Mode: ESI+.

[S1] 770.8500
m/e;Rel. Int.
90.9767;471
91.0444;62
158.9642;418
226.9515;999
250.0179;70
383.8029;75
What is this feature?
Not annotated. Retention 607 s.

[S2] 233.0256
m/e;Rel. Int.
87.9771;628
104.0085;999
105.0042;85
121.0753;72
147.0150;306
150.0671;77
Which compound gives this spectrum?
No annotation. Retention 598 s.

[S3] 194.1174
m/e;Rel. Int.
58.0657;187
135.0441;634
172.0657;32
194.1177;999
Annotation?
C11H16NO2+; most likely C11H15NO2 as [M+H]+. No structure assigned. Estimated probability 0.92. Retention 614 s.
Fragment ions: m/z 194.1177 C11H16NO2+ precursor | m/z 135.0441 C8H7O2+ (C3H9N lost) | m/z 58.0657 C3H8N+
Ranked candidates for C11H15NO2 [M+H]+: 1,3-Benzodioxolylbutanamine, CCC(N)Cc1ccc2c(c1)OCO2 (0.13) | CNC(C)Cc1cccc(C(=O)O)c1 (in silico) (0.06) | 3-[[ethyl(methyl)amino]methyl]benzoic acid, CCN(C)Cc1cccc(C(=O)O)c1 (0.05) | not listed (0.76)

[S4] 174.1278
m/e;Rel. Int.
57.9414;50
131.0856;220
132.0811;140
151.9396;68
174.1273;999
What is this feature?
C12H16N+; most likely C12H15N as [M+H]+. No structure assigned. Estimated probability 0.98. Retention 492 s.
Fragment ions: m/z 174.1273 C12H16N+ precursor | m/z 132.0811 C9H10N+ (C3H6 lost) | m/z 131.0856 C10H11+ (C2H5N lost)
Ranked candidates for C12H15N [M+H]+: MPTP, CN1CC=C(c2ccccc2)CC1 (0.41) | N-ethenyl-1,2,3,4-tetrahydronaphthalen-1-amine, C=CNC1CCCc2ccccc21 (0.06) | N-(2-methyl-1-phenylprop-1-enyl)ethanimine, CC=NC(=C(C)C)c1ccccc1 (0.05) | not listed (0.48)

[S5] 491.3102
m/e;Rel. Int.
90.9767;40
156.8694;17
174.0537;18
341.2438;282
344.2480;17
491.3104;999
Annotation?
No annotation. Retention 494 s.

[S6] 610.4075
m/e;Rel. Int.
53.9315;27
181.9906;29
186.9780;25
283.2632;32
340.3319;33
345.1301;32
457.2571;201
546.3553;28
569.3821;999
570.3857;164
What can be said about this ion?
Unassigned. Retention 611 s.

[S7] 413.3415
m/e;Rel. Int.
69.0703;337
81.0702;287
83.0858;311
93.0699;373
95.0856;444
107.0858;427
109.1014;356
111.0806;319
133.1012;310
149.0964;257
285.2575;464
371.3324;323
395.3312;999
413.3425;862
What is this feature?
The ion is C28H45O2+. Estimated probability 1.00. Retention 534 s.
Fragment ions: m/z 413.3425 C28H45O2+ precursor | m/z 395.3312 C28H43O+ (H2O lost) | m/z 371.3324 C26H43O+ (C2H2O lost) | m/z 285.2575 C21H33+ | m/z 149.0964 C10H13O+ | m/z 133.1012 C10H13+ | m/z 111.0806 C7H11O+ | m/z 109.1014 C8H13+ | m/z 107.0858 C8H11+ | m/z 95.0856 C7H11+ | m/z 93.0699 C7H9+ | m/z 83.0858 C6H11+ | m/z 81.0702 C6H9+ | m/z 69.0703 C5H9+

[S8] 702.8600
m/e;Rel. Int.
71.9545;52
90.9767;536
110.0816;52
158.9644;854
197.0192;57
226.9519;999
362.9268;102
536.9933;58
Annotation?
Unassigned. Retention 624 s.

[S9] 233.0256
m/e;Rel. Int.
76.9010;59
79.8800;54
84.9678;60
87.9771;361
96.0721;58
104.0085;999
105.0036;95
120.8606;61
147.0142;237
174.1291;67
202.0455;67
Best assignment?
Unassigned. Retention 628 s.

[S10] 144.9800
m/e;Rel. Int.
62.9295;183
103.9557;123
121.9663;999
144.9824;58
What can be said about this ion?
Unassigned. Retention 551 s.

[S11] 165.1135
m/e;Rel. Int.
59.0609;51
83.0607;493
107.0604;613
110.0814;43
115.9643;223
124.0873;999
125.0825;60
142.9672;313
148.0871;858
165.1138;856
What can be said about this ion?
The ion is C8H13N4+. Estimated probability 1.00. Retention 528 s.
Fragment ions: m/z 165.1138 C8H13N4+ precursor | m/z 148.0871 C8H10N3+ (NH3 lost) | m/z 125.0825 C5H9N4+ (C3H4 lost) | m/z 124.0873 C6H10N3+ (C2H3N lost) | m/z 107.0604 C6H7N2+ (C2H6N2 lost) | m/z 83.0607 C4H7N2+ (C4H6N2 lost) | m/z 59.0609 C2H7N2+

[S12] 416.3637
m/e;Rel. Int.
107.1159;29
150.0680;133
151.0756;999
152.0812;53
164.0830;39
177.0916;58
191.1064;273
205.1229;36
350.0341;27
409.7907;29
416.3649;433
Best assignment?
No confident match or formula. Retention 593 s.

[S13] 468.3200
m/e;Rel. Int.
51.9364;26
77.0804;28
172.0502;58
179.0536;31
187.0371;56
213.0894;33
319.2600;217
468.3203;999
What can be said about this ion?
No confident match or formula. Retention 494 s.

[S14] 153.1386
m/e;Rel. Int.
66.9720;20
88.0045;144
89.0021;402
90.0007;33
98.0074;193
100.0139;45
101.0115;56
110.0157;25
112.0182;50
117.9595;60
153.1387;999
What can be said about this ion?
No annotation. Retention 554 s.

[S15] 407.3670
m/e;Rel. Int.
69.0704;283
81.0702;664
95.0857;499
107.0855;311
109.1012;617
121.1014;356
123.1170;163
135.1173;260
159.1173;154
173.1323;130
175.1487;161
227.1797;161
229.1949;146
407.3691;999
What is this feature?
The ion is C30H47+. Estimated probability 0.97. Retention 515 s.
Fragment ions: m/z 407.3691 C30H47+ precursor | m/z 229.1949 C17H25+ | m/z 227.1797 C17H23+ | m/z 175.1487 C13H19+ | m/z 173.1323 C13H17+ | m/z 159.1173 C12H15+ | m/z 135.1173 C10H15+ | m/z 123.1170 C9H15+ | m/z 121.1014 C9H13+ | m/z 109.1012 C8H13+ | m/z 107.0855 C8H11+ | m/z 95.0857 C7H11+ | m/z 81.0702 C6H9+ | m/z 69.0704 C5H9+

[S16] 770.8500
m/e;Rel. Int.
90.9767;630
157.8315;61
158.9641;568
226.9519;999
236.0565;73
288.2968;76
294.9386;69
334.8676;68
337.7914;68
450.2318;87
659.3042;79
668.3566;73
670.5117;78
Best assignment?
Not annotated. Retention 669 s.

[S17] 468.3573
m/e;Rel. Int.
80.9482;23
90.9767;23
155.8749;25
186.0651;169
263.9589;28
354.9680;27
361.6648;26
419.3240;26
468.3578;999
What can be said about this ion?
Not annotated. Retention 533 s.

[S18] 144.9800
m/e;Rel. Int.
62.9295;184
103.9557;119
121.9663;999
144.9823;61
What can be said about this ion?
No annotation. Retention 520 s.

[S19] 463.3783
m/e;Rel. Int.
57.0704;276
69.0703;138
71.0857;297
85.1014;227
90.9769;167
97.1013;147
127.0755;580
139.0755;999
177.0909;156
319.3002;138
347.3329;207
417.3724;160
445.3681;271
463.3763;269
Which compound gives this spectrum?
The ion is C29H51O4+. Estimated probability 0.98. Retention 552 s.
Fragment ions: m/z 463.3763 C29H51O4+ precursor | m/z 445.3681 C29H49O3+ (H2O lost) | m/z 417.3724 C28H49O2+ (CH2O2 lost) | m/z 319.3002 C22H39O+ | m/z 177.0909 C11H13O2+ | m/z 139.0755 C8H11O2+ | m/z 127.0755 C7H11O2+ | m/z 97.1013 C7H13+ | m/z 85.1014 C6H13+ | m/z 71.0857 C5H11+ | m/z 69.0703 C5H9+ | m/z 57.0704 C4H9+

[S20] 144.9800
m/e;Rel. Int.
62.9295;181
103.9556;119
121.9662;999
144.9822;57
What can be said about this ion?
Unknown. Retention 491 s.

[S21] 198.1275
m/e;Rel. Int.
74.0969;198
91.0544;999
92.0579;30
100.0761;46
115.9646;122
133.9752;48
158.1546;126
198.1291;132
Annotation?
The ion is C14H16N+. Estimated probability 1.00. Retention 655 s.
Fragment ions: m/z 198.1291 C14H16N+ precursor | m/z 91.0544 C7H7+

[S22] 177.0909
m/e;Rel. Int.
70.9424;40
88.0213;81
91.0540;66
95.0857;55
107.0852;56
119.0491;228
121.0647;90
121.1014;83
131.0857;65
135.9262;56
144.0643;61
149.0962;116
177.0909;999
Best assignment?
The ion is C11H13O2+. Estimated probability 1.00. Retention 479 s.
Fragment ions: m/z 177.0909 C11H13O2+ precursor | m/z 149.0962 C10H13O+ (CO lost) | m/z 131.0857 C10H11+ (CH2O2 lost) | m/z 121.1014 C9H13+ (C2O2 lost) | m/z 121.0647 C8H9O+ (C3H4O lost) | m/z 119.0491 C8H7O+ (C3H6O lost) | m/z 107.0852 C8H11+ (C3H2O2 lost) | m/z 95.0857 C7H11+ (C4H2O2 lost) | m/z 91.0540 C7H7+ (C4H6O2 lost)

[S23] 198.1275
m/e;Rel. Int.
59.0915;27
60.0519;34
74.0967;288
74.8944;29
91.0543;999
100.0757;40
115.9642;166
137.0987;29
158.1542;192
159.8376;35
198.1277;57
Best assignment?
The ion is C14H16N+. Estimated probability 1.00. Retention 624 s.
Fragment ions: m/z 198.1277 C14H16N+ precursor | m/z 91.0543 C7H7+

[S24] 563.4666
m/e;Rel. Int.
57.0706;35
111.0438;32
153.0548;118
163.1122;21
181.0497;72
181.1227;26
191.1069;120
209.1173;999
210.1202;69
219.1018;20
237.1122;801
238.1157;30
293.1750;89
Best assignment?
The ion is C35H63O5+. Estimated probability 0.98. Retention 622 s.
Fragment ions: m/z 293.1750 C17H25O4+ | m/z 237.1122 C13H17O4+ | m/z 209.1173 C12H17O3+ | m/z 191.1069 C12H15O2+ | m/z 181.0497 C9H9O4+ | m/z 153.0548 C8H9O3+

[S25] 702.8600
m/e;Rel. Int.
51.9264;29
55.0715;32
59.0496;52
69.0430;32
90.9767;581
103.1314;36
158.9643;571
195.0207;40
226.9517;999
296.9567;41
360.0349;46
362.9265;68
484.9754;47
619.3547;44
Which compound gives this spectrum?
No confident match or formula. Retention 655 s.

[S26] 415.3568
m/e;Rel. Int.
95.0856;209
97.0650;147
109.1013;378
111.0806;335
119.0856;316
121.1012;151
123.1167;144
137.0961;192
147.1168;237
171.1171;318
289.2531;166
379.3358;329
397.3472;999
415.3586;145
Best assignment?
C28H47O2+; most likely C28H46O2 as [M+H]+. No structure assigned. Class: Steroids and steroid derivatives. Estimated probability 0.88. Retention 526 s.
Fragment ions: m/z 415.3586 C28H47O2+ precursor | m/z 397.3472 C28H45O+ (H2O lost) | m/z 379.3358 C28H43+ (2 H2O lost) | m/z 289.2531 C20H33O+ | m/z 171.1171 C13H15+ | m/z 147.1168 C11H15+ | m/z 137.0961 C9H13O+ | m/z 123.1167 C9H15+ | m/z 121.1012 C9H13+ | m/z 119.0856 C9H11+ | m/z 111.0806 C7H11O+ | m/z 109.1013 C8H13+ | m/z 97.0650 C6H9O+ | m/z 95.0856 C7H11+

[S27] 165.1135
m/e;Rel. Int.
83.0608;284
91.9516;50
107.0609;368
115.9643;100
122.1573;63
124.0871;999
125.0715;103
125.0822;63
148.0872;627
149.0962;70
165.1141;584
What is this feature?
The ion is C8H13N4+. Estimated probability 1.00. Retention 560 s.
Fragment ions: m/z 165.1141 C8H13N4+ precursor | m/z 148.0872 C8H10N3+ (NH3 lost) | m/z 125.0822 C5H9N4+ (C3H4 lost) | m/z 124.0871 C6H10N3+ (C2H3N lost) | m/z 107.0609 C6H7N2+ (C2H6N2 lost) | m/z 83.0608 C4H7N2+ (C4H6N2 lost)

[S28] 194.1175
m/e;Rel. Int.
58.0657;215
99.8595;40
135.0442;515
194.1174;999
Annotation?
C11H16NO2+; most likely C11H15NO2 as [M+H]+. No structure assigned. Estimated probability 0.91. Retention 583 s.
Fragment ions: m/z 194.1174 C11H16NO2+ precursor | m/z 135.0442 C8H7O2+ (C3H9N lost) | m/z 58.0657 C3H8N+
Ranked candidates for C11H15NO2 [M+H]+: 1,3-Benzodioxolylbutanamine, CCC(N)Cc1ccc2c(c1)OCO2 (0.27) | 3-[[ethyl(methyl)amino]methyl]benzoic acid, CCN(C)Cc1cccc(C(=O)O)c1 (0.07) | CNC(C)Cc1cccc(C(=O)O)c1 (in silico) (0.03) | not listed (0.63)

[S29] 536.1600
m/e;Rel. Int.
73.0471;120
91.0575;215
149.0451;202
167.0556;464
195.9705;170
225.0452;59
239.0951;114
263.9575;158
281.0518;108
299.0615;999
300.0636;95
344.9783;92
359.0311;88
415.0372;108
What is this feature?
No confident match or formula. Retention 599 s.

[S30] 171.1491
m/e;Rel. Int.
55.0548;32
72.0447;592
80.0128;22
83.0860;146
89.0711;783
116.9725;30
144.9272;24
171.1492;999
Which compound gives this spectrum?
C9H19N2O+; most likely C9H18N2O as [M+H]+. No structure assigned. Estimated probability 0.90. Retention 603 s.
Fragment ions: m/z 171.1492 C9H19N2O+ precursor | m/z 89.0711 C3H9N2O+ (C6H10 lost) | m/z 83.0860 C6H11+ (C3H8N2O lost) | m/z 72.0447 C3H6NO+ (C6H13N lost) | m/z 55.0548 C4H7+
Ranked candidates for C9H18N2O [M+H]+: 3-Cyclohexyl-1,1-dimethylurea, CN(C)C(=O)NC1CCCCC1 (0.28) | not listed (0.72)

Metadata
Source: Rattus norvegicus
MS platform: Q Exactive
Preparation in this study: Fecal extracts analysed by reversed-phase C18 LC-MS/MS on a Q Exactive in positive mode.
Material: feces
Setting: normal light-dark cycle
Treatment: control diet
Data set: ONR Primary - Rat - fecal
